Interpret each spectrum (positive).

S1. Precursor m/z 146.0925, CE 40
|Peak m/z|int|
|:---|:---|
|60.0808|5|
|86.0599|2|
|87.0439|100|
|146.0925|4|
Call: Best structure, with high confidence: 4-guanidinobutanoic acid, NC(N)=NCCCC(=O)O (C5H11N3O2, [M+H]+). (p = 1.00). tR 550 s.
Candidates for C5H11N3O2 [M+H]+, with the chance of each: 4-guanidinobutanoic acid, NC(N)=NCCCC(=O)O (1.00); something else (0.00)
Peak assignments: 60.0808 C3H10N+; 87.0439 C4H7O2+ (piece *CCCC(=O)O); 146.0925 C5H12N3O2+ (precursor)

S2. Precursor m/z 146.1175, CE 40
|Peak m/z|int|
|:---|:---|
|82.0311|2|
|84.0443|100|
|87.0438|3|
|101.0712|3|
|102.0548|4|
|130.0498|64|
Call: Ion formula C7H16NO2+; adduct and structure open. (p = 1.00). tR 550 s.
Peak assignments: 84.0443 C4H6NO+; 102.0548 C4H8NO2+

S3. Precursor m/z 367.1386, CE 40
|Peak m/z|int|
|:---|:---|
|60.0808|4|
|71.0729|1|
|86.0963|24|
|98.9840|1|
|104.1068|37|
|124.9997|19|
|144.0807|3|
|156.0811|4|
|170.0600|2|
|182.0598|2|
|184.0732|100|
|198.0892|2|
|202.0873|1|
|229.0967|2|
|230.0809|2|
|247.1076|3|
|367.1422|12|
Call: Ion formula C10H29N2O8P2+; adduct and structure open. This ion alone may not settle the call. (p = 0.96). tR 550 s.
Peak assignments: 60.0808 C3H10N+; 86.0963 C5H12N+; 104.1068 C5H14NO+; 124.9997 C2H6O4P+; 184.0732 C5H15NO4P+; 367.1422 C10H29N2O8P2+ (precursor)

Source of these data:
Instrument: Thermo Q Exactive HF-X Orbitrap
Study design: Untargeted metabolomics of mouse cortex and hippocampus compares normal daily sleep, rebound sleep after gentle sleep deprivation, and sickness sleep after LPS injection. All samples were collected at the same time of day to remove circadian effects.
Method: data-dependent MS/MS, positive mode
Run type: pooled QC
Sample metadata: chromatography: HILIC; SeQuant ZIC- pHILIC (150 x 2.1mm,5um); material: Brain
Title: Balancing brain metabolic states during sickness and recovery sleep
